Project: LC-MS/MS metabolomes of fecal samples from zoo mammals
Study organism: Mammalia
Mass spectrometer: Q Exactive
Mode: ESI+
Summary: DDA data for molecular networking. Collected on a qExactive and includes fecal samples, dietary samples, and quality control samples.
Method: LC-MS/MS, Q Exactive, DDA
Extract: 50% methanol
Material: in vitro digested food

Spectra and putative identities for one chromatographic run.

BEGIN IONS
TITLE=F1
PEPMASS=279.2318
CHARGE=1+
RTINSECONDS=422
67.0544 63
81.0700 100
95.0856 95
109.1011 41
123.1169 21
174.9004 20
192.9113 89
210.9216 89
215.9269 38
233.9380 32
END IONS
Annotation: Ion formula C18H31O2+; adduct and structure open. Likely class: Fatty Acyls. Confidence 1.00.
Peaks:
  67.0544 C5H7+
  81.0700 C6H9+
  95.0856 C7H11+
  109.1011 C8H13+
  123.1169 C9H15+

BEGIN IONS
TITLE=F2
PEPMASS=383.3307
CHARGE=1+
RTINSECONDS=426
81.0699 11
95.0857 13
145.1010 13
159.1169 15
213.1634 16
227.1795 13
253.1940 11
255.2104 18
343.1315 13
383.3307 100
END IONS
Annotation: Ion formula C27H43O+; adduct and structure open. Confidence 1.00.
Peaks:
  81.0699 C6H9+
  95.0857 C7H11+
  145.1010 C11H13+
  159.1169 C12H15+
  213.1634 C16H21+
  227.1795 C17H23+
  253.1940 C19H25+
  255.2104 C19H27+
  383.3307 C27H43O+ (precursor)

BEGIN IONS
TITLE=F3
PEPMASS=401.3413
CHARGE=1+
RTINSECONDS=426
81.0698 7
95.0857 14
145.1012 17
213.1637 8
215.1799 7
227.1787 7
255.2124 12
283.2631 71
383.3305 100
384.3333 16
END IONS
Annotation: Ion formula C27H45O2+; adduct and structure open. Confidence 0.99.
Peaks:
  81.0698 C6H9+
  95.0857 C7H11+
  145.1012 C11H13+
  213.1637 C16H21+
  215.1799 C16H23+
  227.1787 C17H23+
  283.2631 C18H35O2+
  383.3305 C27H43O+ (loss of H2O)

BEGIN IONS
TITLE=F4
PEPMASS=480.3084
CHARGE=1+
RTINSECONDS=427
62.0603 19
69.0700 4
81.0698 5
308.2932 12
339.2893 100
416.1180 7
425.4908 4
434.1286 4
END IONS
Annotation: LPE 18:1, C23H46NO7P, [M+H]+; lysophosphatidylethanolamine by its class-specific fragments.
Peaks:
  62.0603 C2H8NO+
  69.0700 C5H9+
  81.0698 C6H9+
  339.2893 C21H39O3+

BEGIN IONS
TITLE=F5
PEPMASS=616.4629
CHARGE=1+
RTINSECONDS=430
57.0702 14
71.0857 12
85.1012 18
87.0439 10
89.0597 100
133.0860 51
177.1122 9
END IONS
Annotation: Likely formula C30H62O11 ([M+NH4]+, ion C30H66NO11+). Likely class: Organooxygen compounds. Confidence 0.98.
Candidates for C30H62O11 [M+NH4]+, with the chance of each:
  CCCCCCCCCCOCCOCCOCCOCCOCCOCCOCCOCCOCCOCCO: 0.46
  other: 0.54
Peaks:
  57.0702 C4H9+
  71.0857 C5H11+
  85.1012 C6H13+
  87.0439 C4H7O2+
  89.0597 C4H9O2+
  133.0860 C6H13O3+
  177.1122 C8H17O4+

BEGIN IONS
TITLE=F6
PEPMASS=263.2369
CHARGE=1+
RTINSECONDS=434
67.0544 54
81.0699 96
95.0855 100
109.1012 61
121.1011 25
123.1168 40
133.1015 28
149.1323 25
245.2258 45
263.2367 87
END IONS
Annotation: Ion formula C18H31O+; adduct and structure open. Likely class: Fatty Acyls. Confidence 1.00.
Peaks:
  67.0544 C5H7+
  81.0699 C6H9+
  95.0855 C7H11+
  109.1012 C8H13+
  121.1011 C9H13+
  123.1168 C9H15+
  133.1015 C10H13+
  149.1323 C11H17+
  245.2258 C18H29+ (loss of H2O)
  263.2367 C18H31O+ (precursor)

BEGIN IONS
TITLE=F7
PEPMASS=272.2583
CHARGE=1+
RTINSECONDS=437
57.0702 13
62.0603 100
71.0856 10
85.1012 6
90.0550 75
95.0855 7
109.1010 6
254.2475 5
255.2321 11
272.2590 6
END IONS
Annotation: NAE 14:0, C16H33NO2, [M+H]+; N-acylethanolamine by its class-specific fragments.
Peaks:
  57.0702 C4H9+
  62.0603 C2H8NO+
  71.0856 C5H11+
  85.1012 C6H13+
  90.0550 C3H8NO2+
  95.0855 C7H11+
  109.1010 C8H13+
  254.2475 C16H32NO+ (loss of H2O)
  255.2321 C16H31O2+ (loss of NH3)
  272.2590 C16H34NO2+ (precursor)

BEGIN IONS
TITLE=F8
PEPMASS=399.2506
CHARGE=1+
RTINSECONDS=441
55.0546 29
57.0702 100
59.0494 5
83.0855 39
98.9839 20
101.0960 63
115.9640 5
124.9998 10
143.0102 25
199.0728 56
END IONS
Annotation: Tri(butoxyethyl)phosphate, C18H39O7P, [M+H]+, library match (level 2). SMILES CCCCOCCOP(=O)(OCCOCCCC)OCCOCCCC.
Peaks:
  55.0546 C4H7+
  57.0702 C4H9+
  59.0494 C3H7O+
  83.0855 C6H11+
  98.9839 H4O4P+
  101.0960 C6H13O+
  124.9998 C2H6O4P+
  143.0102 C2H8O5P+
  199.0728 C6H16O5P+

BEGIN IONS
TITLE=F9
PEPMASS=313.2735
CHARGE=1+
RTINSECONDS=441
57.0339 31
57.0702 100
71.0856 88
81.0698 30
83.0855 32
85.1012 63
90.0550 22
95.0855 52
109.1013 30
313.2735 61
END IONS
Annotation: Ion formula C19H37O3+; adduct and structure open. Likely class: Glycerolipids. Confidence 1.00.
Peaks:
  57.0339 C3H5O+
  57.0702 C4H9+
  71.0856 C5H11+
  81.0698 C6H9+
  83.0855 C6H11+
  85.1012 C6H13+
  95.0855 C7H11+
  109.1013 C8H13+
  313.2735 C19H37O3+ (precursor)

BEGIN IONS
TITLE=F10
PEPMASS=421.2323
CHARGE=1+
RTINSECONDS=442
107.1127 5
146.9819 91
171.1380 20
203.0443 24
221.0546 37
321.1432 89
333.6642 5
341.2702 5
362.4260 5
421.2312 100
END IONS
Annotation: Likely formula C18H39O7P ([M+Na]+, ion C18H39NaO7P+). Likely class: Organic phosphoric acids and derivatives. Confidence 0.99.
Candidates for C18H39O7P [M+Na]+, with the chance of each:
  Tri(butoxyethyl)phosphate, CCCCOCCOP(=O)(OCCOCCCC)OCCOCCCC: 0.17
  other: 0.83
Peaks:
  146.9819 C2H5NaO4P+
  171.1380 C10H19O2+
  203.0443 C6H13NaO4P+
  221.0546 C6H15NaO5P+
  321.1432 C12H27NaO6P+
  421.2312 C18H39NaO7P+ (precursor)

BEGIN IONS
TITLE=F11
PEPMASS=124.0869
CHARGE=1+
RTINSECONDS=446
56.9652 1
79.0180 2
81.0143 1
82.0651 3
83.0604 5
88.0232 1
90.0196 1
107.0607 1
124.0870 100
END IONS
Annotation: Ion formula C6H10N3+; adduct and structure open. Confidence 1.00.
Peaks:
  82.0651 C5H8N+ (loss of CH2N2)
  83.0604 C4H7N2+ (loss of C2H3N)
  107.0607 C6H7N2+ (loss of NH3)
  124.0870 C6H10N3+ (precursor)

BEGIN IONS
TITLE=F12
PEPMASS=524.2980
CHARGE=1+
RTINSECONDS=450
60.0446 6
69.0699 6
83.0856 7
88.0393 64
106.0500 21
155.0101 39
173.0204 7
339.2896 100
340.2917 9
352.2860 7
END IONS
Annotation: Level 3: C24H46NO9P | [M+H]+ | LPS 18:1 or isomer.
Peaks:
  88.0393 C3H6NO2+
  106.0500 C3H8NO3+
  155.0101 C3H8O5P+
  173.0204 C3H10O6P+
  339.2896 C21H39O3+

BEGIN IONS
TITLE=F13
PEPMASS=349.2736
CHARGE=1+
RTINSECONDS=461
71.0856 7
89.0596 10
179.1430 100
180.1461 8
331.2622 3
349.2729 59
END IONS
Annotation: Ion formula C22H37O3+; adduct and structure open. Confidence 1.00.
Peaks:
  71.0856 C5H11+
  179.1430 C12H19O+
  349.2729 C22H37O3+ (precursor)

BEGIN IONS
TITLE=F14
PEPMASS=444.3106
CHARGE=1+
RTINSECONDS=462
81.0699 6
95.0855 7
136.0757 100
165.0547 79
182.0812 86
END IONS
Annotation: [M+H]+ of FA 18:2 amide of tyrosine, C27H41NO4; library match, given at the level the spectrum supports. Compound class: N-acyl amide.
Peaks:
  81.0699 C6H9+
  95.0855 C7H11+
  136.0757 C8H10NO+
  165.0547 C9H9O3+
  182.0812 C9H12NO3+

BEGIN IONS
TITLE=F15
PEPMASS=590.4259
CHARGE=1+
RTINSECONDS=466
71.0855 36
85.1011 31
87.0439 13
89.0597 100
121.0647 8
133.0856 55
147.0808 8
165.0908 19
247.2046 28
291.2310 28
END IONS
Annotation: Likely formula C31H56O9 ([M+NH4]+, ion C31H60NO9+). Confidence 0.97.
Candidates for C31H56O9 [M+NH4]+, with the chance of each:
  CCCCCCCCCc1ccc(OCCOCCOCCOCCOCCOCCOCCOCCO)cc1: 0.42
  CCCCCCC(C)(C)c1ccc(OCCOCCOCCOCCOCCOCCOCCOCCO)cc1: 0.07
  CCC(C)CCC(CC)c1ccc(OCCOCCOCCOCCOCCOCCOCCOCCO)cc1: 0.03
  other: 0.48
Peaks:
  71.0855 C5H11+
  85.1011 C6H13+
  87.0439 C4H7O2+
  121.0647 C8H9O+
  147.0808 C10H11O+
  165.0908 C10H13O2+
  291.2310 C19H31O2+

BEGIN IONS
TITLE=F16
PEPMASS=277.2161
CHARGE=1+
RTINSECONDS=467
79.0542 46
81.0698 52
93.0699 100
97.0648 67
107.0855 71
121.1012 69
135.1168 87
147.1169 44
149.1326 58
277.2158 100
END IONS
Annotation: Ion formula C18H29O2+; adduct and structure open. Confidence 1.00.
Peaks:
  79.0542 C6H7+
  81.0698 C6H9+
  93.0699 C7H9+
  97.0648 C6H9O+
  107.0855 C8H11+
  121.1012 C9H13+
  135.1168 C10H15+
  147.1169 C11H15+
  149.1326 C11H17+
  277.2158 C18H29O2+ (precursor)

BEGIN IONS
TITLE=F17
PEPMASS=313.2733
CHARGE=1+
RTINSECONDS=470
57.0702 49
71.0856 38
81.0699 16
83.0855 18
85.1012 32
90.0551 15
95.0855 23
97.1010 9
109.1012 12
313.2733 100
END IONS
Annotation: Ion formula C19H37O3+; adduct and structure open. Likely class: Glycerolipids. Confidence 1.00.
Peaks:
  57.0702 C4H9+
  71.0856 C5H11+
  81.0699 C6H9+
  83.0855 C6H11+
  85.1012 C6H13+
  95.0855 C7H11+
  97.1010 C7H13+
  109.1012 C8H13+
  313.2733 C19H37O3+ (precursor)

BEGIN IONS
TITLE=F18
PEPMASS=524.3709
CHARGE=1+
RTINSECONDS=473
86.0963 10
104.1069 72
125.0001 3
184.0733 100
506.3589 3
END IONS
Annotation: [M+H]+ of LPC 18:0, C26H54NO7P (rule-based lipid annotation). The spectrum gives chain length, not branching or attachment site.
Peaks:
  86.0963 C5H12N+
  104.1069 C5H14NO+
  184.0733 C5H15NO4P+

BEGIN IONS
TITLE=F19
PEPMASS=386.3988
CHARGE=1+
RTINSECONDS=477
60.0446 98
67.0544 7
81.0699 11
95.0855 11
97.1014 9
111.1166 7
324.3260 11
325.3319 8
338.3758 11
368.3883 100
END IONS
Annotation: Likely formula C24H51NO2 ([M+H]+, ion C24H52NO2+). Confidence 0.98.
Peaks:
  60.0446 C2H6NO+
  67.0544 C5H7+
  81.0699 C6H9+
  95.0855 C7H11+
  97.1014 C7H13+
  111.1166 C8H15+
  324.3260 C21H42NO+ (loss of C3H10O)
  368.3883 C24H50NO+ (loss of H2O)

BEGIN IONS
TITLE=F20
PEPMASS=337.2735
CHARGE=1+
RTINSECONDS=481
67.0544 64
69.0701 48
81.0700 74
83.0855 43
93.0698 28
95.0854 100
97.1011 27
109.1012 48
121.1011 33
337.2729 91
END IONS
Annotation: Ion formula C21H37O3+; adduct and structure open. Confidence 1.00.
Peaks:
  67.0544 C5H7+
  69.0701 C5H9+
  81.0700 C6H9+
  83.0855 C6H11+
  93.0698 C7H9+
  95.0854 C7H11+
  97.1011 C7H13+
  109.1012 C8H13+
  121.1011 C9H13+
  337.2729 C21H37O3+ (precursor)
